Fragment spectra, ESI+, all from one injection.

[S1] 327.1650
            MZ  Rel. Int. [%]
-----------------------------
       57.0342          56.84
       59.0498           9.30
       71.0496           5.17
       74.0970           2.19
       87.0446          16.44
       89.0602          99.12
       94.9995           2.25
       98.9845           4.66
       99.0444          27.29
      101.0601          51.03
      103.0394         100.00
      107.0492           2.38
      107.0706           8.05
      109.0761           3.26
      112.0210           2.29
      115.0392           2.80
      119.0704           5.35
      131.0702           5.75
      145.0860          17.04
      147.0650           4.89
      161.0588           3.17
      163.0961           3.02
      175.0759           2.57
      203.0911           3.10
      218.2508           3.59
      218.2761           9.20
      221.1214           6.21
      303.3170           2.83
Ion C13H27O9+, likely [M+H]+ of C13H26O9; structure open. Estimated probability 0.97. RT 2.0 min.
Peak assignments: 57.0342: C3H5O+; 59.0498: C3H7O+; 71.0496: C4H7O+; 87.0446: C4H7O2+; 89.0602: C4H9O2+; 99.0444: C5H7O2+; 101.0601: C5H9O2+; 103.0394: C4H7O3+; 107.0706: C4H11O3+; 119.0704: C5H11O3+; 131.0702: C6H11O3+ (loss of C7H16O6); 145.0860: C7H13O3+ (loss of C6H14O6); 147.0650: C6H11O4+ (loss of C7H16O5)

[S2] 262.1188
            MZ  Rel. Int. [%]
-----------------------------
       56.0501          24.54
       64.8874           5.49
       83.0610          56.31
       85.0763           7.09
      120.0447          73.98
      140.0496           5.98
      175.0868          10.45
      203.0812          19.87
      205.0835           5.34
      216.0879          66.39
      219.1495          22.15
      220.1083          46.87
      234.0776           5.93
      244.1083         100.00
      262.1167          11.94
Ion C13H16N3O3+, likely [M+H]+ of C13H15N3O3; structure open. Class: Azoles. Estimated probability 0.95. RT 2.0 min.
Peak assignments: 56.0501: C3H6N+; 83.0610: C4H7N2+ (loss of C9H9NO3); 85.0763: C4H9N2+ (loss of C9H7NO3); 120.0447: C7H6NO+ (loss of C6H10N2O2); 140.0496: C10H6N+ (loss of C3H10N2O3); 175.0868: C10H11N2O+ (loss of C3H5NO2); 203.0812: C11H11N2O2+ (loss of C2H5NO); 220.1083: C11H14N3O2+ (loss of C2H2O); 244.1083: C13H14N3O2+ (loss of H2O); 262.1167: C13H16N3O3+ (precursor)
Chance of each structure for C13H15N3O3 [M+H]+: 0.12 CC(=O)Nc1c(C)n(C)n(-c2cccc(O)c2)c1=O (in silico); 0.05 CC(=O)Nc1c(C)n(C)n(-c2ccccc2O)c1=O (in silico); 0.83 not listed

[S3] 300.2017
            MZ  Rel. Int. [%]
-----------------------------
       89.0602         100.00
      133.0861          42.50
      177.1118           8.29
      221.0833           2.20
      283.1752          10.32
Best structure, with high confidence: Hexaethylene glycol, OCCOCCOCCOCCOCCOCCO (C12H26O7, [M+NH4]+). Estimated probability 0.93. RT 2.2 min.
Peak assignments: 89.0602: C4H9O2+; 133.0861: C6H13O3+ (loss of C6H17NO4); 283.1752: C12H27O7+ (loss of NH3)
Chance of each structure for C12H26O7 [M+NH4]+: 0.93 Hexaethylene glycol, OCCOCCOCCOCCOCCOCCO; 0.07 not listed

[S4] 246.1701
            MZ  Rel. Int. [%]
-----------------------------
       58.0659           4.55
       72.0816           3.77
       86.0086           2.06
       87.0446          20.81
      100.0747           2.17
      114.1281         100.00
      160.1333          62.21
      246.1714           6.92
Ion formula C12H24NO4+; adduct and structure open. Class: Carboxylic acids and derivatives. Estimated probability 1.00. RT 2.2 min.
Peak assignments: 58.0659: C3H8N+ (loss of C9H16O4); 87.0446: C4H7O2+ (loss of C8H17NO2); 114.1281: C7H16N+ (loss of C5H8O4); 160.1333: C8H18NO2+ (loss of C4H6O2); 246.1714: C12H24NO4+ (precursor)

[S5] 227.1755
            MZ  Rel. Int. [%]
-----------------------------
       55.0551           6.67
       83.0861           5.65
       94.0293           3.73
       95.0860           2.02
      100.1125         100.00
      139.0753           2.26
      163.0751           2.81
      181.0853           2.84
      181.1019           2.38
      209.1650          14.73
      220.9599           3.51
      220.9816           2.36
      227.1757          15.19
Ion formula C12H23N2O2+; adduct and structure open. Estimated probability 1.00. RT 2.2 min.
Peak assignments: 55.0551: C4H7+ (loss of C8H16N2O2); 83.0861: C6H11+ (loss of C6H12N2O2); 100.1125: C6H14N+ (loss of C6H9NO2); 209.1650: C12H21N2O+ (loss of H2O); 227.1757: C12H23N2O2+ (precursor)

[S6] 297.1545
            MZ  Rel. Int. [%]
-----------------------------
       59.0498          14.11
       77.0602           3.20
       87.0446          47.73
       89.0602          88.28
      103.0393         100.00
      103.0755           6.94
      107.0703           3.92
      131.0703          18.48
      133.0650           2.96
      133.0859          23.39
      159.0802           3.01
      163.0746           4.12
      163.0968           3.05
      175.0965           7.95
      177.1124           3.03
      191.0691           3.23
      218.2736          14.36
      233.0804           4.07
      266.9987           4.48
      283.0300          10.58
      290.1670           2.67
Ion C12H25O8+, likely [M+H]+ of C12H24O8; structure open. Estimated probability 0.97. RT 2.2 min.
Peak assignments: 59.0498: C3H7O+; 87.0446: C4H7O2+; 89.0602: C4H9O2+; 103.0393: C4H7O3+ (loss of C8H18O5); 103.0755: C5H11O2+ (loss of C7H14O6); 131.0703: C6H11O3+ (loss of C6H14O5); 133.0859: C6H13O3+ (loss of C6H12O5); 163.0746: C10H11O2+ (loss of C2H14O6); 175.0965: C8H15O4+ (loss of C4H10O4)

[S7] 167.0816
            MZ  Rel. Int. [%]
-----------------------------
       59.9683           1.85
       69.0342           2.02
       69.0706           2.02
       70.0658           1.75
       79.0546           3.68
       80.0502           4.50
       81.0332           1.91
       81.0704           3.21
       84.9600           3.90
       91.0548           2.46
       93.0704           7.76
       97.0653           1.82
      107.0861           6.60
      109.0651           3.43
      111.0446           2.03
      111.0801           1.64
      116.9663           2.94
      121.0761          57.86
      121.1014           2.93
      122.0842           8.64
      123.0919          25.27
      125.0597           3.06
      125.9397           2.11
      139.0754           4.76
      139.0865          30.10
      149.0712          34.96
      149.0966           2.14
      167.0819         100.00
Ion C8H11N2O2+, likely [M+H]+ of C8H10N2O2; structure open. Estimated probability 0.96. RT 2.2 min.
Peak assignments: 79.0546: C6H7+ (loss of C2H4N2O2); 80.0502: C5H6N+ (loss of C3H5NO2); 81.0704: C6H9+ (loss of C2H2N2O2); 91.0548: C7H7+ (loss of CH4N2O2); 93.0704: C7H9+ (loss of CH2N2O2); 109.0651: C7H9O+ (loss of CH2N2O); 121.0761: C7H9N2+ (loss of CH2O2); 122.0842: C7H10N2+•; 123.0919: C7H11N2+ (loss of CO2); 125.0597: C7H9O2+ (loss of CH2N2); 139.0865: C7H11N2O+ (loss of CO); 149.0712: C8H9N2O+ (loss of H2O); 167.0819: C8H11N2O2+ (precursor)

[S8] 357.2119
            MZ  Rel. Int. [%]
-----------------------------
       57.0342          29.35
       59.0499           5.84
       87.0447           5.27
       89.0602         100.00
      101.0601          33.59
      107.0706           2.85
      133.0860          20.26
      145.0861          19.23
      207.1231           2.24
Ion C15H33O9+, likely [M+H]+ of C15H32O9; structure open. Class: Glycerolipids. Estimated probability 0.99. RT 2.3 min.
Peak assignments: 57.0342: C3H5O+; 59.0499: C3H7O+; 87.0447: C4H7O2+; 89.0602: C4H9O2+; 101.0601: C5H9O2+; 133.0860: C6H13O3+; 145.0861: C7H13O3+
Chance of each structure for C15H32O9 [M+H]+: 0.16 1,3-bis[2-[2-(2-hydroxyethoxy)ethoxy]ethoxy]propan-2-ol, OCCOCCOCCOCC(O)COCCOCCOCCO; 0.84 not listed

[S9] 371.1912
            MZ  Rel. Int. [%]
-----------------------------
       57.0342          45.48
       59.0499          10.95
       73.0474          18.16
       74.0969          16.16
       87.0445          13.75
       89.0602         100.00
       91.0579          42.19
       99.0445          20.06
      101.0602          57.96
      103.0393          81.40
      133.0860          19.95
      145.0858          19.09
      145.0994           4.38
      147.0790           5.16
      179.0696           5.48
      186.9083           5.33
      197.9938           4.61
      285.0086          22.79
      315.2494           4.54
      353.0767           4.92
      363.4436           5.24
Ion C15H31O10+, likely [M+H]+ of C15H30O10; structure open. Estimated probability 0.98. RT 2.4 min.
Peak assignments: 57.0342: C3H5O+; 59.0499: C3H7O+; 87.0445: C4H7O2+; 89.0602: C4H9O2+; 99.0445: C5H7O2+; 101.0602: C5H9O2+; 103.0393: C4H7O3+; 133.0860: C6H13O3+; 145.0858: C7H13O3+; 179.0696: C10H11O3+ (loss of C5H20O7)

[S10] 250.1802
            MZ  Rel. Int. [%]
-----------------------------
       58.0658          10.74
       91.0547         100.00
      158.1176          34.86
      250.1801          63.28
Ion C15H24NO2+, likely [M]+ of C15H24NO2; structure open. Class: Benzene and substituted derivatives. Estimated probability 0.91. RT 2.4 min.
Peak assignments: 58.0658: C3H8N+ (loss of C12H16O2); 91.0547: C7H7+ (loss of C8H17NO2); 158.1176: C8H16NO2+ (loss of C7H8); 250.1801: C15H24NO2+ (precursor)
Chance of each structure for C15H24NO2 [M]+: 0.23 C[N+](C)(CCCCCC(=O)O)Cc1ccccc1 (in silico); 0.77 not listed

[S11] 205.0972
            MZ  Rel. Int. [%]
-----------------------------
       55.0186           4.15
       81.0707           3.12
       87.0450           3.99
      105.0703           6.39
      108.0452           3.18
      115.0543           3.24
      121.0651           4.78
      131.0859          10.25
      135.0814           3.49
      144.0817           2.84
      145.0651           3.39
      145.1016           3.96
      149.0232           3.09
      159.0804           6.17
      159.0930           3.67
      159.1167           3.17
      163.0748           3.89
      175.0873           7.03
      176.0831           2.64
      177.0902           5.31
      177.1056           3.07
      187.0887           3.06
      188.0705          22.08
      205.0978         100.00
Ion formula C11H13N2O2+; adduct and structure open. Class: Indoles and derivatives. Estimated probability 1.00. RT 2.4 min.
Peak assignments: 55.0186: C3H3O+ (loss of C8H10N2O); 81.0707: C6H9+ (loss of C5H4N2O2); 87.0450: C4H7O2+ (loss of C7H6N2); 105.0703: C8H9+ (loss of C3H4N2O2); 108.0452: C6H6NO+ (loss of C5H7NO); 115.0543: C9H7+ (loss of C2H6N2O2); 121.0651: C8H9O+ (loss of C3H4N2O); 131.0859: C10H11+ (loss of CH2N2O2); 135.0814: C9H11O+ (loss of C2H2N2O); 144.0817: C10H10N+ (loss of CH3NO2); 145.0651: C10H9O+ (loss of CH4N2O); 163.0748: C10H11O2+ (loss of CH2N2); 175.0873: C10H11N2O+ (loss of CH2O); 188.0705: C11H10NO2+ (loss of NH3); 205.0978: C11H13N2O2+ (precursor)
Chance of each structure for C11H12N2O2 [M+H]+: 0.31 Tryptophan, NC(Cc1c[nH]c2ccccc12)C(=O)O; 0.69 not listed

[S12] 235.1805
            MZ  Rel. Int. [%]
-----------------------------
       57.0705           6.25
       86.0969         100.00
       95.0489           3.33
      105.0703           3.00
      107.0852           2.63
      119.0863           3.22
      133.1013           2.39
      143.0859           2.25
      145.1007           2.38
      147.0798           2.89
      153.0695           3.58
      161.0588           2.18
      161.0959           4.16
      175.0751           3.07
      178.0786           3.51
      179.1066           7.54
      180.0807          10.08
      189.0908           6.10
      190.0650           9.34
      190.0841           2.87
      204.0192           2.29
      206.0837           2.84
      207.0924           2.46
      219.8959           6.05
Ion C14H23N2O+, likely [M+H]+ of C14H22N2O; structure open. Estimated probability 0.92. RT 2.5 min.
Peak assignments: 57.0705: C4H9+ (loss of C10H14N2O); 86.0969: C5H12N+ (loss of C9H11NO); 161.0959: C11H13O+ (loss of C3H10N2)

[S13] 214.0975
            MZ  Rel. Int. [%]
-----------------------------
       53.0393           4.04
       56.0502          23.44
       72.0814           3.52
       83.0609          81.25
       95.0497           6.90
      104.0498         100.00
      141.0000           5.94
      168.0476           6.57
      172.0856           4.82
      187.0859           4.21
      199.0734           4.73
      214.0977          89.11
Ion formula C12H12N3O+; adduct and structure open. Class: Azoles. Estimated probability 0.99. RT 2.5 min.
Peak assignments: 53.0393: C4H5+ (loss of C8H7N3O); 56.0502: C3H6N+ (loss of C9H6N2O); 83.0609: C4H7N2+ (loss of C8H5NO); 95.0497: C6H7O+ (loss of C6H5N3); 104.0498: C7H6N+ (loss of C5H6N2O); 187.0859: C11H11N2O+ (loss of HCN); 214.0977: C12H12N3O+ (precursor)
Chance of each structure for C12H13N3O2 [M+H-H2O]+: 0.30 4-Formylaminoantipyrine, Cc1c(NC=O)c(=O)n(-c2ccccc2)n1C; 0.70 not listed

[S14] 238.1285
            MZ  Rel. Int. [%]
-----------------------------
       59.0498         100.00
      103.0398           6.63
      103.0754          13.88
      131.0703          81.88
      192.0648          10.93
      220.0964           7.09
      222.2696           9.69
Ion C9H20NO6+, likely [M+NH4]+ of C9H16O6; structure open. Estimated probability 0.98. RT 2.5 min.
Peak assignments: 59.0498: C3H7O+ (loss of C6H13NO5); 103.0398: C4H7O3+ (loss of C5H13NO3); 103.0754: C5H11O2+ (loss of C4H9NO4); 131.0703: C6H11O3+ (loss of C3H9NO3)

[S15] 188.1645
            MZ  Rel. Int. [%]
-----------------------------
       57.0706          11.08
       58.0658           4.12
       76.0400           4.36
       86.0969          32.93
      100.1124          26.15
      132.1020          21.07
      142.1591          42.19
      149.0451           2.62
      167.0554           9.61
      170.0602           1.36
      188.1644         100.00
Ion C10H22NO2+, likely [M+H]+ of C10H21NO2; structure open. Class: Carboxylic acids and derivatives. Estimated probability 0.99. RT 2.5 min.
Peak assignments: 57.0706: C4H9+ (loss of C6H13NO2); 58.0658: C3H8N+ (loss of C7H14O2); 76.0400: C2H6NO2+ (loss of C8H16); 86.0969: C5H12N+ (loss of C5H10O2); 100.1124: C6H14N+ (loss of C4H8O2); 132.1020: C6H14NO2+ (loss of C4H8); 142.1591: C9H20N+ (loss of CH2O2); 188.1644: C10H22NO2+ (precursor)
Chance of each structure for C10H21NO2 [M+H]+: 0.41 2-(dibutylamino)acetic acid, CCCCN(CCCC)CC(=O)O; 0.59 not listed

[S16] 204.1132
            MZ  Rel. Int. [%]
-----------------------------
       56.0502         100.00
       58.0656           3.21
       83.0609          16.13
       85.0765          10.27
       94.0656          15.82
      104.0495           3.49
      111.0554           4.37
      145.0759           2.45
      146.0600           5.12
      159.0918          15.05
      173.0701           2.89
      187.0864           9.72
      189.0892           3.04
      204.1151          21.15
Neutral formula C11H13N3O ([M+H]+); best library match 4-Aminoantipyrine, SMILES Cc1c(N)c(=O)n(-c2ccccc2)n1C. Class: Azoles. RT 2.5 min.
Peak assignments: 56.0502: C3H6N+ (loss of C8H8N2O); 58.0656: C3H8N+ (loss of C8H6N2O); 83.0609: C4H7N2+ (loss of C7H7NO); 85.0765: C4H9N2+ (loss of C7H5NO); 94.0656: C6H8N+ (loss of C5H6N2O); 104.0495: C7H6N+ (loss of C4H8N2O); 111.0554: C5H7N2O+ (loss of C6H7N); 145.0759: C9H9N2+ (loss of C2H5NO); 146.0600: C9H8NO+ (loss of C2H6N2); 159.0918: C10H11N2+ (loss of CH3NO); 187.0864: C11H11N2O+ (loss of NH3); 204.1151: C11H14N3O+ (precursor)

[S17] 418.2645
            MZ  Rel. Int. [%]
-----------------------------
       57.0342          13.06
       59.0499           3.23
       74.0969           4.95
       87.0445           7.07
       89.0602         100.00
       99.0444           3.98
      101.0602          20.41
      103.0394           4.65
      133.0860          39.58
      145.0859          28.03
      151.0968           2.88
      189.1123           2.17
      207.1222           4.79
Ion C17H40NO10+, likely [M+NH4]+ of C17H36O10; structure open. Class: Glycerolipids. Estimated probability 0.97. RT 2.6 min.
Peak assignments: 57.0342: C3H5O+; 87.0445: C4H7O2+; 89.0602: C4H9O2+; 101.0602: C5H9O2+; 103.0394: C4H7O3+; 133.0860: C6H13O3+; 145.0859: C7H13O3+; 207.1222: C9H19O5+
Chance of each structure for C17H36O10 [M+NH4]+: 0.14 OCCOCCOCCOCCOCC(O)COCCOCCOCCO (in silico); 0.86 not listed

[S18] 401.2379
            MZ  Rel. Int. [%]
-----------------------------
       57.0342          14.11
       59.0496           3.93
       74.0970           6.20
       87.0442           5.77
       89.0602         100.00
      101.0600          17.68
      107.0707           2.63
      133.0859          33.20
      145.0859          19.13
Ion C17H37O10+, likely [M+H]+ of C17H36O10; structure open. Estimated probability 1.00. RT 2.6 min.
Peak assignments: 57.0342: C3H5O+; 87.0442: C4H7O2+; 89.0602: C4H9O2+; 101.0600: C5H9O2+; 133.0859: C6H13O3+; 145.0859: C7H13O3+
Chance of each structure for C17H36O10 [M+H]+: 0.08 OCCOCCOCCOCCOCC(O)COCCOCCOCCO (in silico); 0.03 OCCOCCOCCOCCOCC(CO)OCCOCCOCCO (in silico); 0.89 not listed

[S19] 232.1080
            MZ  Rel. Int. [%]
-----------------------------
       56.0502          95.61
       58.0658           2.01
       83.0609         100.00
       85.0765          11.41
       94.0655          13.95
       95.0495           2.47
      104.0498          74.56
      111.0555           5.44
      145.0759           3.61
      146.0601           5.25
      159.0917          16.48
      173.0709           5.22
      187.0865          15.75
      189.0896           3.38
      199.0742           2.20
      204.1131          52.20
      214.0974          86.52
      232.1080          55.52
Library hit: 4-Formylaminoantipyrine; C12H13N3O2; [M+H]+; c1(-n2c(=O)c(NC=O)c(C)n2C)ccccc1. RT 2.6 min.
Peak assignments: 56.0502: C3H6N+ (loss of C9H8N2O2); 58.0658: C3H8N+ (loss of C9H6N2O2); 83.0609: C4H7N2+ (loss of C8H7NO2); 85.0765: C4H9N2+ (loss of C8H5NO2); 94.0655: C6H8N+ (loss of C6H6N2O2); 104.0498: C7H6N+ (loss of C5H8N2O2); 111.0555: C5H7N2O+ (loss of C7H7NO); 145.0759: C9H9N2+ (loss of C3H5NO2); 146.0601: C9H8NO+ (loss of C3H6N2O); 159.0917: C10H11N2+ (loss of C2H3NO2); 173.0709: C10H9N2O+ (loss of C2H5NO); 187.0865: C11H11N2O+ (loss of CH3NO); 204.1131: C11H14N3O+ (loss of CO); 214.0974: C12H12N3O+ (loss of H2O); 232.1080: C12H14N3O2+ (precursor)

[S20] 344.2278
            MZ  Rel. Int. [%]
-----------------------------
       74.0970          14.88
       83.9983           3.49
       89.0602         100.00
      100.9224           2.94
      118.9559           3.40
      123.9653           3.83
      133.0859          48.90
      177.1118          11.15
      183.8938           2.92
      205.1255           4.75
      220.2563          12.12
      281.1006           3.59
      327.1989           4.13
Best structure, with high confidence: heptaethylene glycol, OCCOCCOCCOCCOCCOCCOCCO (C14H30O8, [M+NH4]+). Class: Organooxygen compounds. Estimated probability 0.92. RT 2.6 min.
Peak assignments: 89.0602: C4H9O2+; 133.0859: C6H13O3+; 177.1118: C8H17O4+ (loss of C6H17NO4)
Chance of each structure for C14H30O8 [M+NH4]+: 0.92 heptaethylene glycol, OCCOCCOCCOCCOCCOCCOCCO; 0.08 not listed

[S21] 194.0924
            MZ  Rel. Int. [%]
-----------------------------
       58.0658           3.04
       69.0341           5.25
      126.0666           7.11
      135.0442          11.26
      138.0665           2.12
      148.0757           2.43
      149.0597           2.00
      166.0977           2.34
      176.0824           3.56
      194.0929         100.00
Ion formula C9H12N3O2+; adduct and structure open. Estimated probability 0.93. RT 2.6 min.
Peak assignments: 58.0658: C3H8N+ (loss of C6H4N2O2); 69.0341: C4H5O+ (loss of C5H7N3O); 126.0666: C5H8N3O+ (loss of C4H4O); 135.0442: C8H7O2+ (loss of CH5N3); 138.0665: C6H8N3O+ (loss of C3H4O); 166.0977: C8H12N3O+ (loss of CO); 176.0824: C9H10N3O+ (loss of H2O); 194.0929: C9H12N3O2+ (precursor)
Chance of each structure: 0.08 C=C(C)C(=O)Nc1ccn(C)c(=O)n1 as [M+H]+ (in silico); 0.05 4-[(4-methoxypyrimidin-2-yl)amino]butanoic acid, COc1ccnc(NCCCC(=O)O)n1 as [M+H-H2O]+; 0.87 not listed

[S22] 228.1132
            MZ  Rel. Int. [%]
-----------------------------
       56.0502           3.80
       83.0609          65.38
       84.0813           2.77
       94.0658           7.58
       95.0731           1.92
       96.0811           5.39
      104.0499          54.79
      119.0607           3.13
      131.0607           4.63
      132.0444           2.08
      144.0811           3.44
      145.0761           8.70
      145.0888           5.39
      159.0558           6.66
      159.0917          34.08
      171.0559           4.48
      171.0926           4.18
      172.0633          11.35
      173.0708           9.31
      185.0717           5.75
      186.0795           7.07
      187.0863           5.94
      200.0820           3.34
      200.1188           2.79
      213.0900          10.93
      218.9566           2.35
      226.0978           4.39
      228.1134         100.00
Ion formula C13H14N3O+; adduct and structure open. Estimated probability 1.00. RT 2.6 min.
Peak assignments: 56.0502: C3H6N+ (loss of C10H8N2O); 83.0609: C4H7N2+ (loss of C9H7NO); 84.0813: C5H10N+ (loss of C8H4N2O); 94.0658: C6H8N+ (loss of C7H6N2O); 96.0811: C6H10N+ (loss of C7H4N2O); 104.0499: C7H6N+ (loss of C6H8N2O); 119.0607: C7H7N2+ (loss of C6H7NO); 131.0607: C8H7N2+ (loss of C5H7NO); 144.0811: C10H10N+ (loss of C3H4N2O); 145.0761: C9H9N2+ (loss of C4H5NO); 159.0558: C9H7N2O+ (loss of C4H7N); 159.0917: C10H11N2+ (loss of C3H3NO); 171.0559: C10H7N2O+ (loss of C3H7N); 171.0926: C11H11N2+ (loss of C2H3NO); 172.0633: C10H8N2O+•; 173.0708: C10H9N2O+ (loss of C3H5N); 185.0717: C11H9N2O+ (loss of C2H5N); 186.0795: C11H10N2O+•; 187.0863: C11H11N2O+ (loss of C2H3N); 200.0820: C11H10N3O+ (loss of C2H4); 200.1188: C12H14N3+ (loss of CO); 213.0900: C12H11N3O+•; 228.1134: C13H14N3O+ (precursor)

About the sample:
Source given for the study: environmental samples
MS platform: Q Exactive HF
Preparation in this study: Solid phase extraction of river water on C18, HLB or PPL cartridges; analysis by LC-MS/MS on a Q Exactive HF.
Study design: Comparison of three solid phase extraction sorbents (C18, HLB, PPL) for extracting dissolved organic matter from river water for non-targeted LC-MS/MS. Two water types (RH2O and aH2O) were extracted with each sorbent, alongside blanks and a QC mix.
Material: river water dissolved organic matter
Extract: HLB solid phase extraction
Title: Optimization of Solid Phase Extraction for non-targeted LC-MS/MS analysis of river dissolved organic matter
